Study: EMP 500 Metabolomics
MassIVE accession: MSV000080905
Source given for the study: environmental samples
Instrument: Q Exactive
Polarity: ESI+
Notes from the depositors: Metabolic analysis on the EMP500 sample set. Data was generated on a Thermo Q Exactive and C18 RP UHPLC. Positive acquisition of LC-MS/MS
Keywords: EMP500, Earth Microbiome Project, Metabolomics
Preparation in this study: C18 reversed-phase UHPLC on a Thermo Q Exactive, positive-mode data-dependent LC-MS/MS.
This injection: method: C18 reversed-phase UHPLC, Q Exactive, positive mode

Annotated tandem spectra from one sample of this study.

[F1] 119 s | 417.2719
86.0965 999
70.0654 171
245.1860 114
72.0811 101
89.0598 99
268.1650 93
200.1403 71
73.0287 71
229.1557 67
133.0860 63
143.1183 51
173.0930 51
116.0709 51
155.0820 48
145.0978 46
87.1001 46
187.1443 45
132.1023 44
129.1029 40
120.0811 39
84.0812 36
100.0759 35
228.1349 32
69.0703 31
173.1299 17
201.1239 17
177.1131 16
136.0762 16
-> C19H37N4O6+; most likely C19H36N4O6 as [M+H]+. No structure assigned. Likely class: Polypeptides.
Structure candidates for C19H36N4O6 [M+H]+, most likely first: 0.07 CCC(C)C(NC(=O)C(CC(C)C)NC(=O)C(NC(=O)C(C)N)C(C)O)C(=O)O (in silico); 0.04 CCC(C)C(NC(=O)C(NC(=O)C(C)N)C(C)O)C(=O)NC(CC(C)C)C(=O)O (in silico); 0.03 CCC(C)C(NC(=O)C(NC(=O)C(NC(=O)C(C)N)C(C)O)C(C)CC)C(=O)O (in silico); 0.86 something else
Fragment ions: 70.0654 C4H8N+; 72.0811 C4H10N+; 73.0287 C3H5O2+; 86.0965 C5H12N+; 89.0598 C4H9O2+; 116.0709 C5H10NO2+; 132.1023 C6H14NO2+; 133.0860 C6H13O3+; 143.1183 C7H15N2O+; 145.0978 C6H13N2O2+; 155.0820 C7H11N2O2+; 173.0930 C7H13N2O3+; 187.1443 C9H19N2O2+; 229.1557 C11H21N2O3+; 245.1860 C12H25N2O3+; 268.1650 C13H22N3O3+

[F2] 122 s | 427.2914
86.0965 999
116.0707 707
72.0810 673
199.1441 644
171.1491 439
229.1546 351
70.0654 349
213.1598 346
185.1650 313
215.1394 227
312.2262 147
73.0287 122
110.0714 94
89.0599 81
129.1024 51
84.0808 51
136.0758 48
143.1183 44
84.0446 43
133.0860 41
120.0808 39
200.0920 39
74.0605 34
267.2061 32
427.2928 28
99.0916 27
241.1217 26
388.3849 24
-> C21H39N4O5+; most likely C21H38N4O5 as [M+H]+. No structure assigned.
Structure candidates for C21H38N4O5 [M+H]+, most likely first: 0.05 CC(C)CC(N)C(=O)NC(C(=O)NC(C(=O)N1CCCC1C(=O)O)C(C)C)C(C)C (in silico); 0.05 CCC(C)C(N)C(=O)NC(C(=O)NC(C(=O)N1CCCC1C(=O)O)C(C)C)C(C)C (in silico); 0.90 something else
Fragment ions: 70.0654 C4H8N+; 72.0810 C4H10N+; 73.0287 C3H5O2+; 84.0446 C4H6NO+; 84.0808 C5H10N+; 86.0965 C5H12N+; 110.0714 C5H8N3+; 116.0707 C5H10NO2+; 129.1024 C6H13N2O+; 136.0758 C8H10NO+; 143.1183 C7H15N2O+; 171.1491 C9H19N2O+; 185.1650 C10H21N2O+; 199.1441 C10H19N2O2+; 213.1598 C11H21N2O2+; 215.1394 C10H19N2O3+; 229.1546 C11H21N2O3+; 427.2928 precursor

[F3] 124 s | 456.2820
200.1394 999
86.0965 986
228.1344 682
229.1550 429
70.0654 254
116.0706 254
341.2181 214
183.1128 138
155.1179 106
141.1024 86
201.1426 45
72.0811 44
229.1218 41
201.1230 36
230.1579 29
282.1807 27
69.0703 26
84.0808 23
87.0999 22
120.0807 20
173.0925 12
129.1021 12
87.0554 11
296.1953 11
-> C21H38N5O6+; most likely C21H37N5O6 as [M+H]+. No structure assigned.
Fragment ions: 70.0654 C4H8N+; 72.0811 C4H10N+; 86.0965 C5H12N+; 116.0706 C5H10NO2+; 141.1024 C7H13N2O+; 155.1179 C8H15N2O+; 183.1128 C9H15N2O2+; 200.1394 C9H18N3O2+; 228.1344 C10H18N3O3+; 229.1218 C15H17O2+; 229.1550 C11H21N2O3+; 341.2181 C16H29N4O4+

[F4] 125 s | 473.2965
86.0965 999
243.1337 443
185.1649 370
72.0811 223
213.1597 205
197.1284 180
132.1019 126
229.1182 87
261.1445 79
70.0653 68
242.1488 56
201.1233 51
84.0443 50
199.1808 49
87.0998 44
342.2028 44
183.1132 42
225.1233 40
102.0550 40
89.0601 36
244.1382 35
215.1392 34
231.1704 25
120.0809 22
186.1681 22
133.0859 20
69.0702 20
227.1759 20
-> C22H41N4O7+; most likely C22H40N4O7 as [M+H]+. No structure assigned.
Fragment ions: 70.0653 C4H8N+; 72.0811 C4H10N+; 84.0443 C4H6NO+; 86.0965 C5H12N+; 132.1019 C6H14NO2+; 183.1132 C9H15N2O2+; 185.1649 C10H21N2O+; 197.1284 C10H17N2O2+; 199.1808 C11H23N2O+; 201.1233 C9H17N2O3+; 213.1597 C11H21N2O2+; 225.1233 C11H17N2O3+; 229.1182 C10H17N2O4+; 242.1488 C11H20N3O3+; 243.1337 C11H19N2O4+; 261.1445 C11H21N2O5+; 342.2028 C16H28N3O5+

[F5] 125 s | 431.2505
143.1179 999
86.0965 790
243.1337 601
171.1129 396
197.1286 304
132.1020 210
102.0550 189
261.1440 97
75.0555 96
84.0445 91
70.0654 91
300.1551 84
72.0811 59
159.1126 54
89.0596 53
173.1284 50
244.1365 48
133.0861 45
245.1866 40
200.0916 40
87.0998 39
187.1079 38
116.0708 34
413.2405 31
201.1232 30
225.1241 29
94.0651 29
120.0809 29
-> C19H35N4O7+; most likely C19H34N4O7 as [M+H]+. No structure assigned. Likely class: Polypeptides.
Fragment ions: 70.0654 C4H8N+; 72.0811 C4H10N+; 75.0555 C2H7N2O+; 84.0445 C4H6NO+; 86.0965 C5H12N+; 89.0596 C4H9O2+; 102.0550 C4H8NO2+; 132.1020 C6H14NO2+; 133.0861 C6H13O3+; 143.1179 C7H15N2O+; 159.1126 C7H15N2O2+; 171.1129 C8H15N2O2+; 173.1284 C8H17N2O2+; 197.1286 C10H17N2O2+; 200.0916 C9H14NO4+; 243.1337 C11H19N2O4+; 245.1866 C12H25N2O3+; 261.1440 C11H21N2O5+; 300.1551 C13H22N3O5+

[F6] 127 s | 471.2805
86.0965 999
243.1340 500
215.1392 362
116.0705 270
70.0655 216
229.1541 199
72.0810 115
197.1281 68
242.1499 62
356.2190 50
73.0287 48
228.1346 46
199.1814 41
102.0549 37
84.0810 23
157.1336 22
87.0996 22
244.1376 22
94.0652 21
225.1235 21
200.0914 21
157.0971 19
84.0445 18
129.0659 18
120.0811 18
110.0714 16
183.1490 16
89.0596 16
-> C22H39N4O7+; most likely C22H38N4O7 as [M+H]+. No structure assigned.
Fragment ions: 70.0655 C4H8N+; 72.0810 C4H10N+; 73.0287 C3H5O2+; 86.0965 C5H12N+; 116.0705 C5H10NO2+; 197.1281 C10H17N2O2+; 199.1814 C11H23N2O+; 215.1392 C10H19N2O3+; 228.1346 C10H18N3O3+; 229.1541 C11H21N2O3+; 242.1499 C11H20N3O3+; 243.1340 C11H19N2O4+; 356.2190 C17H30N3O5+

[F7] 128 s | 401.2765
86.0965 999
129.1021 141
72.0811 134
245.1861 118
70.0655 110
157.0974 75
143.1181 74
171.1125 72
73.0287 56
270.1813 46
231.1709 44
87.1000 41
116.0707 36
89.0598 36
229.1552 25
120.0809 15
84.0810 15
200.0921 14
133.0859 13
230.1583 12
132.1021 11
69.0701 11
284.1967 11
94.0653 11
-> C19H37N4O5+; most likely C19H36N4O5 as [M+H]+. No structure assigned.
Fragment ions: 70.0655 C4H8N+; 72.0811 C4H10N+; 73.0287 C3H5O2+; 86.0965 C5H12N+; 129.1021 C6H13N2O+; 143.1181 C7H15N2O+; 157.0974 C7H13N2O2+; 171.1125 C8H15N2O2+; 231.1709 C11H23N2O3+; 245.1861 C12H25N2O3+; 270.1813 C13H24N3O3+

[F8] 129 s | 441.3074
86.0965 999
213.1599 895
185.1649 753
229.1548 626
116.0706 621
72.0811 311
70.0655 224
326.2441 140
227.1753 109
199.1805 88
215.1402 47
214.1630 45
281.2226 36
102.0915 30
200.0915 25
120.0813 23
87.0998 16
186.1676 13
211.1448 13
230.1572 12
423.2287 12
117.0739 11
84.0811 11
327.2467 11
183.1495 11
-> C22H41N4O5+; most likely C22H40N4O5 as [M+H]+. No structure assigned.
Fragment ions: 70.0655 C4H8N+; 72.0811 C4H10N+; 86.0965 C5H12N+; 116.0706 C5H10NO2+; 185.1649 C10H21N2O+; 199.1805 C11H23N2O+; 213.1599 C11H21N2O2+; 227.1753 C12H23N2O2+; 229.1548 C11H21N2O3+; 326.2441 C17H32N3O3+

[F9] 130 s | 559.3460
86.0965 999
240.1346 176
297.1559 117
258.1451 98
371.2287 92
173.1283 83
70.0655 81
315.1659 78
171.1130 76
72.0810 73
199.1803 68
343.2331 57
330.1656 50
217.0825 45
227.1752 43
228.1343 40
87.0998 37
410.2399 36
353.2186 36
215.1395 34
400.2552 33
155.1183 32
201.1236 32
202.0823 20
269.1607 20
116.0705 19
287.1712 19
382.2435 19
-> C25H47N6O8+; most likely C25H46N6O8 as [M+H]+. No structure assigned.
Fragment ions: 70.0655 C4H8N+; 72.0810 C4H10N+; 86.0965 C5H12N+; 171.1130 C8H15N2O2+; 173.1283 C8H17N2O2+; 199.1803 C11H23N2O+; 227.1752 C12H23N2O2+; 240.1346 C11H18N3O3+; 258.1451 C11H20N3O4+; 315.1659 C13H23N4O5+; 330.1656 C14H24N3O6+; 343.2331 C16H31N4O4+; 371.2287 C17H31N4O5+

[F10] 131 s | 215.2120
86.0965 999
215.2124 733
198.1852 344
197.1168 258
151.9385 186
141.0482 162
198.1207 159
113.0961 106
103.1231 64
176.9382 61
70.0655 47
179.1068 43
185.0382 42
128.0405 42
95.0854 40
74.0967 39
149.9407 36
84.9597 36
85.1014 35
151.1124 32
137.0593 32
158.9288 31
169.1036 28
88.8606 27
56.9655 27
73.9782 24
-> C12H27N2O+; most likely C12H26N2O as [M+H]+. No structure assigned.
Fragment ions: 70.0655 C4H8N+; 86.0965 C5H12N+; 95.0854 C7H11+; 103.1231 C5H15N2+; 113.0961 C7H13O+; 198.1852 C12H24NO+ (NH3 lost); 215.2124 precursor

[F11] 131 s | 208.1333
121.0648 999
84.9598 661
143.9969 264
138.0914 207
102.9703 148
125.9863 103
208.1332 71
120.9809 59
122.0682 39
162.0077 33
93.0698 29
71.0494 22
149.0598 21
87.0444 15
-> Composition C12H18NO2+; not identified further. Likely class: Phenols.
Fragment ions: 121.0648 C8H9O+ (C4H9NO lost); 138.0914 C8H12NO+ (C4H6O lost); 208.1332 precursor

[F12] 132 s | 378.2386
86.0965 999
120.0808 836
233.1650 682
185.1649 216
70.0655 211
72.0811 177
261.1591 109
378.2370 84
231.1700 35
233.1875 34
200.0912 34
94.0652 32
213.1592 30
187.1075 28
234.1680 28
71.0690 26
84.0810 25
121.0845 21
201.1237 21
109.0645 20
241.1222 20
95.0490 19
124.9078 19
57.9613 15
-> C20H32N3O4+; most likely C20H31N3O4 as [M+H]+. No structure assigned.
Structure candidates for C20H31N3O4 [M+H]+, most likely first: 0.23 Ile-Phe-Val, CCC(C)C(N)C(=O)NC(Cc1ccccc1)C(=O)NC(C(=O)O)C(C)C; 0.05 Leu-Phe-Val, CC(C)CC(N)C(=O)NC(Cc1ccccc1)C(=O)NC(C(=O)O)C(C)C; 0.04 Leu-Val-Phe, CC(C)CC(N)C(=O)NC(C(=O)NC(Cc1ccccc1)C(=O)O)C(C)C; 0.68 something else
Fragment ions: 70.0655 C4H8N+; 72.0811 C4H10N+; 86.0965 C5H12N+; 120.0808 C8H10N+; 185.1649 C10H21N2O+; 233.1650 C14H21N2O+; 261.1591 C15H21N2O2+; 378.2370 precursor

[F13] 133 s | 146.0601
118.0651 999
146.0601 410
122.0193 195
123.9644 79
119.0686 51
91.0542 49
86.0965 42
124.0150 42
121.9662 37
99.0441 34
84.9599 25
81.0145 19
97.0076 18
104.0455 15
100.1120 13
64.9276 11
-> Composition C9H8NO+; not identified further. Likely class: Indoles and derivatives.
Fragment ions: 91.0542 C7H7+ (C2HNO lost); 118.0651 C8H8N+ (CO lost); 146.0601 precursor

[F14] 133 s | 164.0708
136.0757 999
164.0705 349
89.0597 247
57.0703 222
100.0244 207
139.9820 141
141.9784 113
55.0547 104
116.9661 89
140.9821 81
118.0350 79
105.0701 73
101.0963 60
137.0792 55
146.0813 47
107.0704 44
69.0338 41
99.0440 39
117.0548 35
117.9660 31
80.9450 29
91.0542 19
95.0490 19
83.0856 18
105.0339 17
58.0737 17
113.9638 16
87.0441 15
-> Composition C9H10NO2+; not identified further.
Structure candidates for C9H11NO3 [M+H-H2O]+, most likely first: 0.15 Tyrosine, NC(Cc1ccc(O)cc1)C(=O)O; 0.85 something else
Fragment ions: 55.0547 C4H7+; 69.0338 C4H5O+ (C5H5NO lost); 105.0701 C8H9+ (CHNO2 lost); 136.0757 C8H10NO+ (CO lost); 164.0705 precursor

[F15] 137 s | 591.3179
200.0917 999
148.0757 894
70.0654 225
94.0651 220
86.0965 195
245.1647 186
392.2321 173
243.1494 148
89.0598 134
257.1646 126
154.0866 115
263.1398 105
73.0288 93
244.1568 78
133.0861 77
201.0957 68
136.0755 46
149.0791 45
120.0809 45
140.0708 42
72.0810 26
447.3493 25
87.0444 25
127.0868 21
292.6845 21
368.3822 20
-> Composition C33H43N4O6+; not identified further.
Fragment ions: 70.0654 C4H8N+; 73.0288 C3H5O2+; 86.0965 C5H12N+; 94.0651 C6H8N+; 120.0809 C8H10N+; 136.0755 C8H10NO+; 140.0708 C7H10NO2+; 148.0757 C9H10NO+; 154.0866 C8H12NO2+; 200.0917 C9H14NO4+; 243.1494 C15H19N2O+; 245.1647 C15H21N2O+; 257.1646 C16H21N2O+; 263.1398 C14H19N2O3+; 392.2321 C24H30N3O2+

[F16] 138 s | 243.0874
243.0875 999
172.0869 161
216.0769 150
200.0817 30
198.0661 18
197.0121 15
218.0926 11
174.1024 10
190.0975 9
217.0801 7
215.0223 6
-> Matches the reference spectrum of lumichrome. Formula C12H10N4O2, ion [M+H]+, structure Cc1cc2nc3nc(O)nc(O)c3nc2cc1C.
Fragment ions: 172.0869 C10H10N3+ (C2HNO2 lost); 198.0661 C11H8N3O+ (CH3NO lost); 200.0817 C11H10N3O+ (HNCO lost); 216.0769 C11H10N3O2+ (HCN lost); 243.0875 precursor

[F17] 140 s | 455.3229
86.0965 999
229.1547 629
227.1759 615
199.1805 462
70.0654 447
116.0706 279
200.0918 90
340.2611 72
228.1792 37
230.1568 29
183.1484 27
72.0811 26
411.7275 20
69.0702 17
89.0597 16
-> C23H43N4O5+; most likely C23H42N4O5 as [M+H]+. No structure assigned. Likely class: Polypeptides.
Fragment ions: 70.0654 C4H8N+; 86.0965 C5H12N+; 116.0706 C5H10NO2+; 199.1805 C11H23N2O+; 200.0918 C9H14NO4+; 227.1759 C12H23N2O2+; 229.1547 C11H21N2O3+

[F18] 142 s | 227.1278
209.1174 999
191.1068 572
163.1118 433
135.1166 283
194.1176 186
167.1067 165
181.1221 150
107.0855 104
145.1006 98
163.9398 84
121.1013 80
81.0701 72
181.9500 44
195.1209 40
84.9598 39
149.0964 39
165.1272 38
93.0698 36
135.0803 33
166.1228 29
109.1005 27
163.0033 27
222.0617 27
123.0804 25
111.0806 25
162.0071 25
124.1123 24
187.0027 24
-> Level 3: related to the [M+H]+ ion of Loliolide, CC1(C)CC(O)CC2(C)OC(=O)C=C12, with +CH2O (+30.0106 Da). Ion C12H19O4+, neutral C12H18O4. The link is tentative.
Fragment ions: 81.0701 C6H9+; 93.0698 C7H9+; 107.0855 C8H11+; 109.1005 C8H13+; 111.0806 C7H11O+; 123.0804 C8H11O+; 135.0803 C9H11O+ (C3H8O3 lost); 135.1166 C10H15+ (C2H4O4 lost); 149.0964 C10H13O+ (C2H6O3 lost); 163.1118 C11H15O+ (CH2O2 + H2O lost); 165.1272 C11H17O+ (CH2O3 lost); 167.1067 C10H15O2+ (C2H4O2 lost); 181.1221 C11H17O2+ (CH2O2 lost); 191.1068 C12H15O2+ (2 H2O lost); 209.1174 C12H17O3+ (H2O lost)

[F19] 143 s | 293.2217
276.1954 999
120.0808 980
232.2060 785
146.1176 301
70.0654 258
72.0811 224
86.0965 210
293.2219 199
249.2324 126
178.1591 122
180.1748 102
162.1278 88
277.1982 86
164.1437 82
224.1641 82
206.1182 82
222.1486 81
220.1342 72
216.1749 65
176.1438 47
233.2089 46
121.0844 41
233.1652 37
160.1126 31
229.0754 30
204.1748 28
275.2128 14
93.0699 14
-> C17H29N2O2+; most likely C17H28N2O2 as [M+H]+. No structure assigned.
Fragment ions: 70.0654 C4H8N+; 72.0811 C4H10N+; 86.0965 C5H12N+; 120.0808 C8H10N+; 146.1176 C7H16NO2+; 162.1278 C11H16N+; 164.1437 C11H18N+; 176.1438 C12H18N+; 178.1591 C12H20N+; 180.1748 C12H22N+; 206.1182 C12H16NO2+ (C5H13N lost); 216.1749 C15H22N+ (C2H7NO2 lost); 220.1342 C13H18NO2+ (C4H11N lost); 222.1486 C13H20NO2+ (C4H9N lost); 224.1641 C13H22NO2+ (C4H7N lost); 232.2060 C16H26N+ (CH3NO2 lost); 249.2324 C16H29N2+ (CO2 lost); 276.1954 C17H26NO2+ (NH3 lost); 293.2219 precursor

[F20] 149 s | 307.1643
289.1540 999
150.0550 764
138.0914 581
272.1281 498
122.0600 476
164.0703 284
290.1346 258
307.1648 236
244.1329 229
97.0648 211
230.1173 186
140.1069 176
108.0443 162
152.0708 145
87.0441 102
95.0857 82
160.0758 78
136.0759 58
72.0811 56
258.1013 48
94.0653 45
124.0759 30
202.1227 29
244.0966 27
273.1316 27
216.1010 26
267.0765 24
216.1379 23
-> Composition C16H23N2O4+; not identified further.
Fragment ions: 72.0811 C4H10N+; 87.0441 C4H7O2+; 94.0653 C6H8N+; 95.0857 C7H11+; 97.0648 C6H9O+; 108.0443 C6H6NO+; 122.0600 C7H8NO+; 136.0759 C8H10NO+; 138.0914 C8H12NO+; 140.1069 C8H14NO+; 150.0550 C8H8NO2+; 152.0708 C8H10NO2+; 160.0758 C10H10NO+; 164.0703 C9H10NO2+; 230.1173 C14H16NO2+ (C2H7NO2 lost); 244.1329 C15H18NO2+ (CH5NO2 lost); 272.1281 C16H18NO3+ (H2O + NH3 lost); 289.1540 C16H21N2O3+ (H2O lost); 307.1648 precursor

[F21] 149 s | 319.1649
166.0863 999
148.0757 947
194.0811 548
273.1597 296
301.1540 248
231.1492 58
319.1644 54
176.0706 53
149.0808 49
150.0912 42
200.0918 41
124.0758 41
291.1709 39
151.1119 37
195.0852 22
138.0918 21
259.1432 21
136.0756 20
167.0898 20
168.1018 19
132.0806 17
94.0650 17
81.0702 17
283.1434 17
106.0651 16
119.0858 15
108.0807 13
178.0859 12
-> C17H23N2O4+; most likely C17H22N2O4 as [M+H]+. No structure assigned.
Fragment ions: 124.0758 C7H10NO+; 148.0757 C9H10NO+; 150.0912 C9H12NO+; 166.0863 C9H12NO2+; 176.0706 C10H10NO2+; 194.0811 C10H12NO3+; 200.0918 C9H14NO4+; 231.1492 C14H19N2O+ (C3H4O3 lost); 273.1597 C16H21N2O2+ (CH2O2 lost); 301.1540 C17H21N2O3+ (H2O lost); 319.1644 precursor

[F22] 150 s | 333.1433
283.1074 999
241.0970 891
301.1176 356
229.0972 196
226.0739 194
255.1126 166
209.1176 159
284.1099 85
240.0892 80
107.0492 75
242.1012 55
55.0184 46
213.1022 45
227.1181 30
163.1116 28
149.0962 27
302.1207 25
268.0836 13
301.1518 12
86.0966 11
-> C17H21N2O5+; most likely C17H20N2O5 as [M+H]+. No structure assigned.
Fragment ions: 55.0184 C3H3O+; 107.0492 C7H7O+; 209.1176 C12H17O3+; 213.1022 C13H13N2O+; 226.0739 C13H10N2O2+•; 229.0972 C13H13N2O2+; 241.0970 C14H13N2O2+ (C3H8O3 lost); 255.1126 C15H15N2O2+ (C2H6O3 lost); 283.1074 C16H15N2O3+ (CH6O2 lost); 301.1176 C16H17N2O4+ (CH4O lost)
